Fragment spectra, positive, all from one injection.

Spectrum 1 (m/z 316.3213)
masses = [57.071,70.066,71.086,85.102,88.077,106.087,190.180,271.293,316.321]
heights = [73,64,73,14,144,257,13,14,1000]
label = ["C4H9+","","C5H11+","C6H13+","","","","","C19H42NO2+ (precursor)"]
-> The ion is C19H42NO2+. (p = 1.00). Retention 4.1 min.

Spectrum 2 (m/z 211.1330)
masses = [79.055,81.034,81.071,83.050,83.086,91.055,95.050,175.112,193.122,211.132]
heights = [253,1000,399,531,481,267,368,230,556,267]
label = ["C6H7+","C5H5O+","C6H9+","C5H7O+","C6H11+","C7H7+","C6H7O+","C12H15O+ loss of 2 H2O","C12H17O2+ loss of H2O","C12H19O3+ (precursor)"]
-> The ion is C12H19O3+. (p = 1.00). Retention 4.2 min.

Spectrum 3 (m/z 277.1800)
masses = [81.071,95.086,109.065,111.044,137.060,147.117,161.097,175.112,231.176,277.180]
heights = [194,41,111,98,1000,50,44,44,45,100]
label = ["C6H9+","C7H11+","C7H9O+","C6H7O2+","C8H9O2+","C11H15+","C11H13O+","C12H15O+","C16H23O+ loss of CH2O2","C17H25O3+ (precursor)"]
-> The ion is C17H25O3+. (p = 1.00). Retention 4.2 min.

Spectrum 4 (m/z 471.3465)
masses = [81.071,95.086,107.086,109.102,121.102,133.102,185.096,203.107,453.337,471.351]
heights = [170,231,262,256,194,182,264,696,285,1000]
label = ["C6H9+","C7H11+","C8H11+","C8H13+","C9H13+","C10H13+","C13H13O+","C13H15O2+","C30H45O3+ loss of H2O","C30H47O4+ (precursor)"]
-> C30H47O4+; most likely C30H46O4 as [M+H]+. No structure assigned. (p = 0.81). Retention 4.2 min.
Possible structures for C30H46O4 [M+H]+ (probability): CC(C)C(=O)CCC(C)C1CCC2(C)C3=C(C(=O)CC12C)C1(C)CCC(O)C(C)(C)C1CC3=O, p=18%; Kuguacin A, CC(CC=CC(C)(C)O)C1CCC2(C)C3C(=O)C=C4C(CCC(O)C4(C)C)C3(C=O)CCC12C, p=4%; not listed, p=78%

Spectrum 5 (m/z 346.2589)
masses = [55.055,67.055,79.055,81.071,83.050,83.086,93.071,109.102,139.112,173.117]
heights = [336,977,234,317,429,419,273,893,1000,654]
label = ["C4H7+","C5H7+","C6H7+","C6H9+","C5H7O+","C6H11+","C7H9+","C8H13+","C9H15O+","C9H17O3+"]
-> C18H36NO5+; most likely C18H32O5 as [M+NH4]+. No structure assigned. (p = 0.99). Retention 4.2 min.

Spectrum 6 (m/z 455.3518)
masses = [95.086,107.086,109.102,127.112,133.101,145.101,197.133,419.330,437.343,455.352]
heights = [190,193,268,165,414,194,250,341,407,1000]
label = ["C7H11+","C8H11+","C8H13+","C8H15O+","C10H13+","C11H13+","C15H17+","","C30H45O2+ loss of H2O","C30H47O3+ (precursor)"]
-> The ion is C30H47O3+. (p = 1.00). Retention 4.2 min.

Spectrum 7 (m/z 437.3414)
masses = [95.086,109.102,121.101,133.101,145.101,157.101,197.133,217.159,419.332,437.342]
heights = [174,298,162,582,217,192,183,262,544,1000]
label = ["C7H11+","C8H13+","C9H13+","C10H13+","C11H13+","C12H13+","C15H17+","C15H21O+","C30H43O+ loss of H2O","C30H45O2+ (precursor)"]
-> The ion is C30H45O2+. (p = 1.00). Retention 4.3 min.

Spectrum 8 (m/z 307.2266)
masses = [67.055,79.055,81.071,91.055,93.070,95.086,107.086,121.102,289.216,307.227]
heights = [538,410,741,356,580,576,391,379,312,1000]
label = ["C5H7+","C6H7+","C6H9+","C7H7+","C7H9+","C7H11+","C8H11+","C9H13+","C19H29O2+ loss of H2O","C19H31O3+ (precursor)"]
-> The ion is C19H31O3+. (p = 1.00). Retention 4.3 min.

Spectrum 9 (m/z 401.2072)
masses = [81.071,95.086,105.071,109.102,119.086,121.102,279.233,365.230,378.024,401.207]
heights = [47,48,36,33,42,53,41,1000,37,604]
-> Not annotated. Retention 4.4 min.

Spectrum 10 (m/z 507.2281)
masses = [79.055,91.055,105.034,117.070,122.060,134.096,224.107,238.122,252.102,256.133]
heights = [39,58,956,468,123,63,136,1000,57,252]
label = ["C6H7+","C7H7+ benzyl/tropylium","C7H5O+ benzoyl","C9H9+","C7H8NO+","C9H12N+","C15H14NO+","C16H16NO+","C16H14NO2+",""]
-> Asperphenamate, C32H30N2O4, [M+H]+, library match (level 2). SMILES O=C(NC(COC(=O)C(Cc1ccccc1)NC(=O)c1ccccc1)Cc1ccccc1)c1ccccc1 No standard was run, so an isomer is possible. Class: Carboxylic acids and derivatives. Retention 4.4 min.

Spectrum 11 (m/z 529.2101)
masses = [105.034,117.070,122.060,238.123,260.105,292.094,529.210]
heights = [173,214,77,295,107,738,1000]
label = ["C7H5O+ benzoyl","C9H9+","C7H8NO+","C16H16NO+","C16H15NNaO+","C16H15NNaO3+","C32H30N2NaO4+ (precursor)"]
-> C32H30N2O4, seen as [M+Na]+. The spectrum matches Asperphenamate, O=C(NC(COC(=O)C(Cc1ccccc1)NC(=O)c1ccccc1)Cc1ccccc1)c1ccccc1 (MSI level 2). No standard was run, so an isomer is possible. Class: Organic acids and derivatives > Carboxylic acids and derivatives. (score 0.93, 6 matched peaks). Retention 4.4 min.

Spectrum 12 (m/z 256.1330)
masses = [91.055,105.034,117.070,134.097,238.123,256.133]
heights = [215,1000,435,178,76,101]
label = ["C7H7+","C7H5O+","C9H9+","C9H12N+","C16H16NO+ loss of H2O","C16H18NO2+ (precursor)"]
-> The ion is C16H18NO2+. Likely class: Benzene and substituted derivatives. (p = 1.00). Retention 4.4 min.

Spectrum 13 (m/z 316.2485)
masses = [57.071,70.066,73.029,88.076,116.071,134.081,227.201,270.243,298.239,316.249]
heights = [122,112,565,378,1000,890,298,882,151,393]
label = ["C4H9+","C4H8N+","C3H5O2+","C4H10NO+","C5H10NO2+","C5H12NO3+","C14H27O2+ loss of C3H7NO2","C16H32NO2+ loss of CH2O2","C17H32NO3+ loss of H2O","C17H34NO4+ (precursor)"]
-> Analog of Lauryl diethanolamide (CCCCCCCCCCCC(=O)N(CCO)CCO); mass difference +27.9949, +CO. Ion C17H34NO4+, neutral C17H33NO4. The formula is firmer than the structure. Retention 4.5 min.

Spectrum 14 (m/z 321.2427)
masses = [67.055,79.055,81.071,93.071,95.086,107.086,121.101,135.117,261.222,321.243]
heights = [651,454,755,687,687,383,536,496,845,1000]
label = ["C5H7+","C6H7+","C6H9+","C7H9+","C7H11+","C8H11+","C9H13+","C10H15+","C18H29O+ loss of C2H4O2","C20H33O3+ (precursor)"]
-> The ion is C20H33O3+. (p = 1.00). Retention 4.5 min.

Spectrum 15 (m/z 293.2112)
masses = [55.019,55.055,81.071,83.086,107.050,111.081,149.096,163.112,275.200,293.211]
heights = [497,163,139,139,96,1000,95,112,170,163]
label = ["C3H3O+","C4H7+","C6H9+","C6H11+","C7H7O+","C7H11O+","C10H13O+","C11H15O+","","C18H29O3+ (precursor)"]
-> The ion is C18H29O3+. (p = 1.00). Retention 4.6 min.

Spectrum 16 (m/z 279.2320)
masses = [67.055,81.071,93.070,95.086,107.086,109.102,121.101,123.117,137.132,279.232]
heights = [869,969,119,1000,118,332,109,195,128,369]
label = ["C5H7+","C6H9+","C7H9+","C7H11+","C8H11+","C8H13+","C9H13+","C9H15+","C10H17+","C18H31O2+ (precursor)"]
-> The ion is C18H31O2+. Likely class: Fatty Acyls. (p = 1.00). Retention 4.6 min.

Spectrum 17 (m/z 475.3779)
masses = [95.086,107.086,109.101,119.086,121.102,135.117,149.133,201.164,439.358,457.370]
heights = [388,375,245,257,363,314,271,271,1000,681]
label = ["C7H11+","C8H11+","C8H13+","C9H11+","C9H13+","C10H15+","C11H17+","C15H21+","C30H47O2+ loss of 2 H2O","C30H49O3+ loss of H2O"]
-> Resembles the [M+H-H2O]+ spectrum of Protopanaxatriol (CC(C)=CCCC(C)(O)C1CCC2(C)C1C(O)CC1C3(C)CCC(O)C(C)(C)C3C(O)CC12C, m/z 459.3833); the precursor differs by +O. That gives C30H51O4+. Reads as an extra oxygen (hydroxylated or oxidized form). Treat the relationship as a lead only. Retention 4.7 min.

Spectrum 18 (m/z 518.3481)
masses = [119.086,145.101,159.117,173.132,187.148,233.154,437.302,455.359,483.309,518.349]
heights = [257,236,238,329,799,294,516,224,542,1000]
label = ["C9H11+","C11H13+","C12H15+","C13H17+","C14H19+","C15H21O2+","","","","C30H48NO6+ (precursor)"]
-> The ion is C30H48NO6+. (p = 0.97). Retention 4.7 min.

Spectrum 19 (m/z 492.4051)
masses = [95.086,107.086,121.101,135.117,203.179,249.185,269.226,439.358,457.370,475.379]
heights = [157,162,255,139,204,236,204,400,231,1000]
label = ["C7H11+","C8H11+","C9H13+","C10H15+","C15H23+","C16H25O2+","","C30H47O2+ loss of 2 H2O + NH3","C30H49O3+ loss of H2O + NH3","C30H51O4+ loss of NH3"]
-> Best ion formula, uncertain: C30H54NO4+. (p = 0.89). Retention 4.7 min.

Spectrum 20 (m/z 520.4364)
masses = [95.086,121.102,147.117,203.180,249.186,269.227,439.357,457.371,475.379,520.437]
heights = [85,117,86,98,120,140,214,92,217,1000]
label = ["C7H11+","C9H13+","C11H15+","C15H23+","C16H25O2+","C20H29+","C30H47O2+ loss of C2H11NO2","","C30H51O4+ loss of C2H7N","C32H58NO4+ (precursor)"]
-> Best ion formula, uncertain: C32H58NO4+. (p = 0.80). Retention 4.8 min.

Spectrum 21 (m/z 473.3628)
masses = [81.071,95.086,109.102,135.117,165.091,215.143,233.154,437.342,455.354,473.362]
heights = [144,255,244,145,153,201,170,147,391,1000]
label = ["C6H9+","C7H11+","C8H13+","C10H15+","C10H13O2+","C15H19O+","C15H21O2+","C30H45O2+ loss of 2 H2O","C30H47O3+ loss of H2O","C30H49O4+ (precursor)"]
-> C30H49O4+; most likely C30H48O4 as [M+H]+. No structure assigned. (p = 0.92). Retention 4.8 min.

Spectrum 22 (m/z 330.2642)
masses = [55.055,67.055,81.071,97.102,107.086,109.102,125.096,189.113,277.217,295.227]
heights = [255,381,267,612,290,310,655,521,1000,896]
label = ["C4H7+","C5H7+","C6H9+","C7H13+","C8H11+","C8H13+","C8H13O+","C9H17O4+","C18H29O2+ loss of 2 H2O + NH3","C18H31O3+ loss of H2O + NH3"]
-> The ion is C18H36NO4+. (p = 1.00). Retention 4.8 min.

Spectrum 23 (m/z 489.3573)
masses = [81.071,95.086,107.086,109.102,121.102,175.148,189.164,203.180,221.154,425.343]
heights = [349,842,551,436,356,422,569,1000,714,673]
label = ["C6H9+","C7H11+","C8H11+","C8H13+","C9H13+","C13H19+","C14H21+","C15H23+","C14H21O2+",""]
-> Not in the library, but it fragments like a known compound (CC(=CCCC(C)C1CCC2(C)C3=CCC4C(C)(C)C(=O)CCC4(C)C3CCC12C)C(=O)O) offset by +34.0055 = +H2O2. Likely C30H48O5, observed as [M+H]+. Treat the relationship as a lead only. Retention 4.8 min.

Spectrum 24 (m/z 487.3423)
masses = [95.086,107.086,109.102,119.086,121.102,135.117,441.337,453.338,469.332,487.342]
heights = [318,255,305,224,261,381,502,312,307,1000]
label = ["C7H11+","C8H11+","C8H13+","C9H11+","C9H13+","C10H15+","C29H45O3+ loss of CH2O2","","C30H45O4+ loss of H2O","C30H47O5+ (precursor)"]
-> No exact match. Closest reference: enoxolone, CC1(C(=O)O)CCC2(C)CCC3(C)C(=CC(=O)C4C5(C)CCC(O)C(C)(C)C5CCC43C)C2C1 ([M+H-H2O]+ 453.3363), shifted by +34.0055 (+H2O2). Ion formula C30H47O5+. The link is tentative. Retention 4.8 min.

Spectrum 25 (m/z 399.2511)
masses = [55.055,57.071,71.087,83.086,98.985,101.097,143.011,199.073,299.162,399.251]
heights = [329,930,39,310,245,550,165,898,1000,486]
label = ["C4H7+","C4H9+","","C6H11+","H4O4P+","C6H13O+","C2H8O5P+","C6H16O5P+","C12H28O6P+","C18H40O7P+ (precursor)"]
-> Tri(butoxyethyl)phosphate, C18H39O7P, [M+H]+, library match (level 2). SMILES CCCCOCCOP(=O)(OCCOCCCC)OCCOCCCC. (Organic phosphoric acids and derivatives). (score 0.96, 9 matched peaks). Retention 4.8 min.

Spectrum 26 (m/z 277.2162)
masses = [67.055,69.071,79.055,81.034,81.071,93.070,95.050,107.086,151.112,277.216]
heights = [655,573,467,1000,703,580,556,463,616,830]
label = ["C5H7+","C5H9+","C6H7+","C5H5O+","C6H9+","C7H9+","C6H7O+","C8H11+","C10H15O+","C18H29O2+ (precursor)"]
-> The ion is C18H29O2+. (p = 1.00). Retention 4.8 min.

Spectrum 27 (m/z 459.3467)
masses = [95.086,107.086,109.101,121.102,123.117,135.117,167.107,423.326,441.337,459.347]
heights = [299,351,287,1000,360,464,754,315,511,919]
label = ["C7H11+","C8H11+","C8H13+","C9H13+","C9H15+","C10H15+","C10H15O2+","C29H43O2+ loss of 2 H2O","C29H45O3+ loss of H2O","C29H47O4+ (precursor)"]
-> The ion is C29H47O4+. (p = 0.99). Retention 4.9 min.

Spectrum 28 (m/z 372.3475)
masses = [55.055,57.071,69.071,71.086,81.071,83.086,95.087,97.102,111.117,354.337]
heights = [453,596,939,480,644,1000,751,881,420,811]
label = ["C4H7+","C4H9+","C5H9+","C5H11+","C6H9+","C6H11+","C7H11+","C7H13+","C8H15+","C22H44NO2+ loss of H2O"]
-> The ion is C22H46NO3+. (p = 0.99). Retention 4.9 min.

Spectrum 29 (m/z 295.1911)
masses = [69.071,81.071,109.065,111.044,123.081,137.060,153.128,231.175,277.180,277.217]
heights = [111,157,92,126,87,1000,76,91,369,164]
label = ["C5H9+","C6H9+","C7H9O+","C6H7O2+","C8H11O+","C8H9O2+","C10H17O+","C16H23O+ loss of CH2O2 + H2O","C17H25O3+ loss of H2O",""]
-> The ion is C17H27O4+. (p = 0.99). Retention 5.0 min.

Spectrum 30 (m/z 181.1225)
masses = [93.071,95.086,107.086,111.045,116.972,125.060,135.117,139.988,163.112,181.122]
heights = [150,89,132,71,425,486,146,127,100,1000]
label = ["C7H9+ loss of C4H8O2","C7H11+ loss of C4H6O2","C8H11+ loss of C3H6O2","C6H7O2+ loss of C5H10","","C7H9O2+ loss of C4H8","C10H15+ loss of CH2O2","","C11H15O+ loss of H2O","C11H17O2+ (precursor)"]
-> C11H17O2+; most likely C11H16O2 as [M+H]+. No structure assigned. (p = 0.94). Retention 5.0 min.

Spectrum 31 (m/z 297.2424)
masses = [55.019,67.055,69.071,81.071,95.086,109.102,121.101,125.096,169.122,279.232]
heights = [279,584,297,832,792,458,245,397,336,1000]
label = ["C3H3O+","C5H7+","C5H9+","C6H9+","C7H11+","C8H13+","C9H13+","C8H13O+","C10H17O2+","C18H31O2+ loss of H2O"]
-> The ion is C18H33O3+. (p = 1.00). Retention 5.0 min.

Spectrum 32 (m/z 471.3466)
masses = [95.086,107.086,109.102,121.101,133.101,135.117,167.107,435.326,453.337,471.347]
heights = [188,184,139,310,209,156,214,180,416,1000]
label = ["C7H11+","C8H11+","C8H13+","C9H13+","C10H13+","C10H15+","","","C30H45O3+ loss of H2O","C30H47O4+ (precursor)"]
-> C30H46O4, [M+H]+: enoxolone or an isomer (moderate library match). CC1(C(=O)O)CCC2(C)CCC3(C)C(=CC(=O)C4C5(C)CCC(O)C(C)(C)C5CCC43C)C2C1 The spectrum does not separate it from CC1(C(=O)O)CCC2(C)CCC3(C)C(=C2C1)CC(=O)C1C2(C)CCC(O)C(C)(C)C2CCC13C. Class: Lipids and lipid-like molecules / Prenol lipids. Retention 5.1 min.

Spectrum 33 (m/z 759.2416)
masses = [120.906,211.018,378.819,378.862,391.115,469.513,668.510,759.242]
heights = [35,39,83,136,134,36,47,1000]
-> No annotation. Retention 5.3 min.

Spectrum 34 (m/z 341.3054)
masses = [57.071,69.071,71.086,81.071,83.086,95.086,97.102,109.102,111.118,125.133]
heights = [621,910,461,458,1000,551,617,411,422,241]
label = ["C4H9+","C5H9+","C5H11+","C6H9+","C6H11+","C7H11+","C7H13+","C8H13+","C8H15+","C9H17+"]
-> The ion is C21H41O3+. (p = 1.00). Retention 5.4 min.

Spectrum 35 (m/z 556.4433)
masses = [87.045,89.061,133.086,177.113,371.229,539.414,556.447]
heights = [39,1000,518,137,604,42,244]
label = ["","C4H9O2+","C6H13O3+","C8H17O4+","C16H35O9+","","C28H62NO9+ (precursor)"]
-> C28H62NO9+; most likely C28H58O9 as [M+NH4]+. No structure assigned. Likely class: Organooxygen compounds. (p = 0.98). Retention 5.4 min.
Possible structures for C28H58O9 [M+NH4]+ (probability): Octaethylene glycol monododecyl ether, CCCCCCCCCCCCOCCOCCOCCOCCOCCOCCOCCOCCO, p=55%; not listed, p=45%

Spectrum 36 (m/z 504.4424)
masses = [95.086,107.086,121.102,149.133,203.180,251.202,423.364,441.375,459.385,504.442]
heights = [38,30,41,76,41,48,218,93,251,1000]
label = ["C7H11+","C8H11+","C9H13+","C11H17+","C15H23+","C16H27O2+","C30H47O+ loss of C2H11NO2","C30H49O2+ loss of C2H9NO","C30H51O3+ loss of C2H7N","C32H58NO3+ (precursor)"]
-> The ion is C32H58NO3+. (p = 0.97). Retention 5.4 min.

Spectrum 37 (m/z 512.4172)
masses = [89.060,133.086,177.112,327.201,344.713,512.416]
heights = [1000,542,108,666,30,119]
label = ["C4H9O2+","C6H13O3+","C8H17O4+","C14H31O8+","","C26H58NO8+ (precursor)"]
-> C26H58NO8+; most likely C26H54O8 as [M+NH4]+. No structure assigned. Likely class: Organooxygen compounds. (p = 0.96). Retention 5.4 min.
Possible structures for C26H54O8 [M+NH4]+ (probability): Dodecylheptaglycol, CCCCCCCCCCCCOCCOCCOCCOCCOCCOCCOCCO, p=30%; CCCCCCCCCCC(C)OCCOCCOCCOCCOCCOCCOCCO (in silico), p=5%; not listed, p=65%

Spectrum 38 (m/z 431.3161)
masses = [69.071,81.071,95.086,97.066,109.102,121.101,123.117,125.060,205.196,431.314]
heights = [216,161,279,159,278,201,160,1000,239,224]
label = ["C5H9+","C6H9+","C7H11+","C6H9O+","C8H13+","C9H13+","C9H15+","C7H9O2+","C15H25+","C27H43O4+ (precursor)"]
-> The ion is C27H43O4+. (p = 0.98). Retention 5.5 min.

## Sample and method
Sample origin: Euonymus indicus
Acquired on: Q Exactive
Preparation in this study: Leaves extracted with 100% ethyl acetate, C18 solid phase extraction, reverse phase C18 LC-MS on Q Exactive, positive electrospray ionization.
Extract: ethyl acetate (100%)
Material: leaves
Method: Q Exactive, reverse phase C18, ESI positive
Title: sdiv ecometabolomics toydataset
